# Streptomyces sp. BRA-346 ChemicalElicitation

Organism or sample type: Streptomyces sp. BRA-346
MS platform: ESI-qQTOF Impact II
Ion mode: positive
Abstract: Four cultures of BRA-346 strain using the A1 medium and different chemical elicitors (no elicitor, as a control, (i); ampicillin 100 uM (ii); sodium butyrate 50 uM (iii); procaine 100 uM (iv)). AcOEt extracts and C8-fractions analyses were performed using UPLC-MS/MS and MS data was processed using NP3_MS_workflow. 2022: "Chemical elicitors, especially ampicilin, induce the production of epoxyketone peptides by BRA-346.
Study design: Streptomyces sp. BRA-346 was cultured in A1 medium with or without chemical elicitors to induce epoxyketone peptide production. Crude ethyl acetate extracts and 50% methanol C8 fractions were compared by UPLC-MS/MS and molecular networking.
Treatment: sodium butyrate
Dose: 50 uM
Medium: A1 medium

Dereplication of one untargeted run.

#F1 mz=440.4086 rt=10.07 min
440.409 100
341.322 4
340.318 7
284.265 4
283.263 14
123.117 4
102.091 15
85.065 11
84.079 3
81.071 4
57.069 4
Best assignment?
C27H54NO3+; most likely C27H53NO3 as [M+H]+. No structure assigned. (p = 0.93).
Candidates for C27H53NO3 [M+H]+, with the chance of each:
CCCCCCCCCCCCCCCC(=O)OCCN1C(C)(C)CC(O)CC1(C)C (in silico) (0.20)
not listed (0.80)
Fragment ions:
57.069 C4H9+
85.065 C5H9O+
102.091 C5H12NO+
123.117 C9H15+
283.263 C18H35O2+
440.409 C27H54NO3+ (precursor)

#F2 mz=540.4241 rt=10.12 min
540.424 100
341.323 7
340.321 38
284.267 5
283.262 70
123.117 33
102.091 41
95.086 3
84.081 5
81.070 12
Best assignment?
C31H58NO6+; most likely C31H57NO6 as [M+H]+. No structure assigned. (p = 0.95).
Candidates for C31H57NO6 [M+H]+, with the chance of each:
CCCCCCCCCCCCCCCC(=O)OCCN1C(C)(C)CC(OC(=O)CCC(=O)O)CC1(C)C (in silico) (0.23)
not listed (0.77)
Fragment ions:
81.070 C6H9+
84.081 C5H10N+
95.086 C7H11+
102.091 C5H12NO+
123.117 C9H15+
283.262 C18H35O2+
340.321 C21H42NO2+
540.424 C31H58NO6+ (precursor)

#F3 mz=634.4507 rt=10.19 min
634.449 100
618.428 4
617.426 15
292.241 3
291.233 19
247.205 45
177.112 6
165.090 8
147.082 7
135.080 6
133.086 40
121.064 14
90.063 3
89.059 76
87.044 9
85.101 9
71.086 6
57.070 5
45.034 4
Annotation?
[M+NH4]+, C33H60O10, CCCCCCCCCc1ccc(OCCOCCOCCOCCOCCOCCOCCOCCOCCO)cc1, Nonoxynol-9 [level 2] Isomers are not excluded.
Fragment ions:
57.070 C4H9+ (piece *CCCC)
71.086 C5H11+ (piece *CCCCC)
85.101 C6H13+ (piece *CCCCCC)
87.044 C4H7O2+
89.059 C4H9O2+ (piece *CCOCCO)
121.064 C8H9O+
133.086 C6H13O3+ (piece *CCOCCOCCO)
135.080 C9H11O+
177.112 C8H17O4+ (piece *CCOCCOCCOCCO)
247.205 C17H27O+ (piece *CCOc1ccc(CCCCCCCCC)cc1)
291.233 C19H31O2+ (piece *CCOCCOc1ccc(CCCCCCCCC)cc1)
617.426 C33H61O10+ (loss of NH3)
634.449 C33H64NO10+ (precursor)

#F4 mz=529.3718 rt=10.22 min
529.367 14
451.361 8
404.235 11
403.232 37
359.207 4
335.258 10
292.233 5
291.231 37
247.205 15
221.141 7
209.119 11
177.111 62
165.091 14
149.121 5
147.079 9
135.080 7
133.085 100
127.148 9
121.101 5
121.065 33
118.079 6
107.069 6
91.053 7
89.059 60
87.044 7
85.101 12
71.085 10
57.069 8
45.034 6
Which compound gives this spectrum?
C29H53O8+; most likely C29H52O8 as [M+H]+. No structure assigned. (p = 0.92).
Candidates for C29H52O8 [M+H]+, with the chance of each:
CCCCCCC(C)(C)c1ccc(OCCOCCOCCOCCOCCOCCOCCO)cc1 (0.09)
CCCCCCCCCc1ccc(OCCOCCOCCOCCOCCOCCOCCO)cc1 (0.08)
not listed (0.83)
Fragment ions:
45.034 C2H5O+
57.069 C4H9+
71.085 C5H11+
85.101 C6H13+
87.044 C4H7O2+
107.069 C4H11O3+
121.065 C8H9O+
121.101 C9H13+
127.148 C9H19+
135.080 C9H11O+
165.091 C10H13O2+
247.205 C17H27O+
291.231 C19H31O2+
335.258 C21H35O3+
359.207 C18H31O7+
403.232 C20H35O8+
529.367 C29H53O8+ (precursor)

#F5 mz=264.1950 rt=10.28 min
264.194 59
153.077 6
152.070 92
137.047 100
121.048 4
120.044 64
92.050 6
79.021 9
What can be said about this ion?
C16H26NO2+; most likely C16H25NO2 as [M+H]+. No structure assigned. Class: Benzene and substituted derivatives. (p = 0.96).
Candidates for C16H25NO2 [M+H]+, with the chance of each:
2-ethylhexyl 4-(methylamino)benzoate, CCCCC(CC)COC(=O)c1ccc(NC)cc1 (0.30)
octan-2-yl 4-(methylamino)benzoate, CCCCCCC(C)OC(=O)c1ccc(NC)cc1 (0.08)
not listed (0.62)
Fragment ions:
92.050 C6H6N+
120.044 C7H6NO+
137.047 C7H7NO2+•
152.070 C8H10NO2+
264.194 C16H26NO2+ (precursor)

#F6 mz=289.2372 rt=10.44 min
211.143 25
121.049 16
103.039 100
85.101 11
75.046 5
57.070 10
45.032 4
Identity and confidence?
C16H33O4+; most likely C16H32O4 as [M+H]+. No structure assigned. (p = 0.94).
Candidates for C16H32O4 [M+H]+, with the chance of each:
dodecyl 2-(2-hydroxyethoxy)acetate, CCCCCCCCCCCCOC(=O)COCCO (0.12)
not listed (0.88)
Fragment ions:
57.070 C4H9+
85.101 C6H13+
103.039 C4H7O3+
121.049 C4H9O4+

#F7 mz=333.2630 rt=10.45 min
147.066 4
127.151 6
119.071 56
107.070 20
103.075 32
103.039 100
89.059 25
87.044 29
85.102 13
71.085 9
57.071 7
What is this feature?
C18H37O5+; most likely C18H36O5 as [M+H]+. No structure assigned. (p = 0.98).
Fragment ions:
57.071 C4H9+
71.085 C5H11+
85.102 C6H13+
87.044 C4H7O2+
103.039 C4H7O3+
103.075 C5H11O2+
107.070 C4H11O3+
119.071 C5H11O3+
147.066 C6H11O4+

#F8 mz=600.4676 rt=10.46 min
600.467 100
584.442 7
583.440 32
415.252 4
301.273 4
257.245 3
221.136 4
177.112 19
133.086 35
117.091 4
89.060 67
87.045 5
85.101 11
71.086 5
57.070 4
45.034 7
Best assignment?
Polidocanol, C30H62O10, [M+NH4]+, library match (level 2). SMILES CCCCCCCCCCCCOCCOCCOCCOCCOCCOCCOCCOCCOCCO Chain isomers are possible.
Fragment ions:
45.034 C2H5O+
57.070 C4H9+
71.086 C5H11+
85.101 C6H13+
87.045 C4H7O2+
89.060 C4H9O2+
117.091 C6H13O2+
133.086 C6H13O3+
177.112 C8H17O4+
301.273 C18H37O3+
415.252 C18H39O10+
583.440 C30H63O10+ (loss of NH3)
600.467 C30H66NO10+ (precursor)

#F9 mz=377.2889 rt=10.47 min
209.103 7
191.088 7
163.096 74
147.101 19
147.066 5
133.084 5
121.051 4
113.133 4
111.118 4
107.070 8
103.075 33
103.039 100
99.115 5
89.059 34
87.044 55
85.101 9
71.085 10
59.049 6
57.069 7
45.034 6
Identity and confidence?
C20H41O6+; most likely C20H40O6 as [M+H]+. No structure assigned. (p = 0.99).
Candidates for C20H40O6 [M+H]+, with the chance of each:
2-[2-[2-(2-dodecoxyethoxy)ethoxy]ethoxy]acetic acid, CCCCCCCCCCCCOCCOCCOCCOCC(=O)O (0.23)
not listed (0.77)
Fragment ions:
45.034 C2H5O+
59.049 C3H7O+
71.085 C5H11+
85.101 C6H13+
87.044 C4H7O2+
89.059 C4H9O2+
103.039 C4H7O3+
103.075 C5H11O2+
107.070 C4H11O3+
113.133 C8H17+
147.066 C6H11O4+
147.101 C7H15O3+
163.096 C7H15O4+
209.103 C8H17O6+

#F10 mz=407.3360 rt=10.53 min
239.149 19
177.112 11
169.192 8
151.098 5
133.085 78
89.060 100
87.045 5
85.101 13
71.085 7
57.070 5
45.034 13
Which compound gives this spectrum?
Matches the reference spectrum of Laureth-5. Formula C22H46O6, ion [M+H]+, structure C(COCCCCCCCCCCCC)OCCOCCOCCOCCO. The spectrum does not place double bonds or branches. Belongs to Organic oxygen compounds / Organooxygen compounds.
Fragment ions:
45.034 C2H5O+
57.070 C4H9+
71.085 C5H11+
85.101 C6H13+
87.045 C4H7O2+
239.149 C10H23O6+

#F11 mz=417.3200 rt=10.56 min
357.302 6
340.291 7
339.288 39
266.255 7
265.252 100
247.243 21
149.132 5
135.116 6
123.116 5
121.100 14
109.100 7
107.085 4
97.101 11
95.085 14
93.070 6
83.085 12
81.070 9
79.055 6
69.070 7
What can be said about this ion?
C23H45O6+; most likely C23H44O6 as [M+H]+. No structure assigned. (p = 0.98).
Fragment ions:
69.070 C5H9+
79.055 C6H7+
81.070 C6H9+
83.085 C6H11+
93.070 C7H9+
95.085 C7H11+
97.101 C7H13+
107.085 C8H11+
121.100 C9H13+
123.116 C9H15+
135.116 C10H15+
149.132 C11H17+
265.252 C18H33O+
339.288 C21H39O3+ (loss of C2H6O3)

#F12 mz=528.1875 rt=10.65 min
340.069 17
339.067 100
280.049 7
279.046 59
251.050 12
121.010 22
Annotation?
Unknown.

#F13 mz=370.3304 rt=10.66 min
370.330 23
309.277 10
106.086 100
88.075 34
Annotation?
Tentative: FA 18:1 amide of diethanolamine (C22H43NO3, [M+H]+). Belongs to N-acyl amide.
Fragment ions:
88.075 C4H10NO+
106.086 C4H12NO2+
309.277 C20H37O2+ (loss of C2H7NO)
370.330 C22H44NO3+ (precursor)

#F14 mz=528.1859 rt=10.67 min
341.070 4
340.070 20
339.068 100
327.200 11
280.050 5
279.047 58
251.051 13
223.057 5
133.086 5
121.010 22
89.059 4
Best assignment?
No confident match or formula.

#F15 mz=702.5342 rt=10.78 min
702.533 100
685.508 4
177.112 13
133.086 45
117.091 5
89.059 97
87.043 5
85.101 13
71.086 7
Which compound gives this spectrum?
C35H76NO12+; most likely C35H72O12 as [M+NH4]+. No structure assigned. Class: Organooxygen compounds. (p = 0.95).
Candidates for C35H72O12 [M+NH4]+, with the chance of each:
CCCCCCCCCCCCCOCCOCCOCCOCCOCCOCCOCCOCCOCCOCCOCCO (0.30)
CC(C)CCCCCCCCCCOCCOCCOCCOCCOCCOCCOCCOCCOCCOCCOCCO (0.08)
not listed (0.62)
Fragment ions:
71.086 C5H11+
85.101 C6H13+
87.043 C4H7O2+
89.059 C4H9O2+
117.091 C6H13O2+
133.086 C6H13O3+
177.112 C8H17O4+
685.508 C35H73O12+ (loss of NH3)
702.533 C35H76NO12+ (precursor)

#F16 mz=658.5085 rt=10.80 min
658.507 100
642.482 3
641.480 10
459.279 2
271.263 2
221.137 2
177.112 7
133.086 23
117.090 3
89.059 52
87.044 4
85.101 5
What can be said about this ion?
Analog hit: Polidocanol | CCCCCCCCCCCCOCCOCCOCCOCCOCCOCCOCCOCCOCCO | [M+NH4]+ | delta +58.0419 | +C3H6O. Ion C33H72NO11+, neutral C33H68O11. The link is tentative.
Fragment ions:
85.101 C6H13+
87.044 C4H7O2+
89.059 C4H9O2+
117.090 C6H13O2+
133.086 C6H13O3+
177.112 C8H17O4+
221.137 C10H21O5+
271.263 C17H35O2+
641.480 C33H69O11+ (loss of NH3)
658.507 C33H72NO11+ (precursor)

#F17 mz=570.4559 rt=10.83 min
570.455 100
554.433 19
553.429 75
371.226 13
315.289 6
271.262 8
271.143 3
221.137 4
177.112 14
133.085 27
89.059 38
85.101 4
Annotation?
C29H64NO9+; most likely C29H60O9 as [M+NH4]+. No structure assigned. (p = 0.97).
Candidates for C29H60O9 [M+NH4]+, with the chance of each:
CCCCCCCCCCCCCOCCOCCOCCOCCOCCOCCOCCOCCO (0.33)
CC(C)CCCCCCCCCCOCCOCCOCCOCCOCCOCCOCCOCCO (0.07)
not listed (0.60)
Fragment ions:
85.101 C6H13+
89.059 C4H9O2+
133.085 C6H13O3+
177.112 C8H17O4+
221.137 C10H21O5+
271.262 C17H35O2+
371.226 C16H35O9+
553.429 C29H61O9+ (loss of NH3)
570.455 C29H64NO9+ (precursor)

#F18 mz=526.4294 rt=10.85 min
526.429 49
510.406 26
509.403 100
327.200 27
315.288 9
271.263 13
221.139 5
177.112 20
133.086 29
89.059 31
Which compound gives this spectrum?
C27H60NO8+; most likely C27H56O8 as [M+NH4]+. No structure assigned. Class: Organooxygen compounds. (p = 0.92).
Candidates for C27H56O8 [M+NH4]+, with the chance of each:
CCCCCCCCCCCCCOCCOCCOCCOCCOCCOCCOCCO (0.23)
CC(C)CCCCCCCCCCOCCOCCOCCOCCOCCOCCOCCO (0.16)
not listed (0.61)
Fragment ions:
271.263 C17H35O2+
327.200 C14H31O8+
509.403 C27H57O8+ (loss of NH3)
526.429 C27H60NO8+ (precursor)
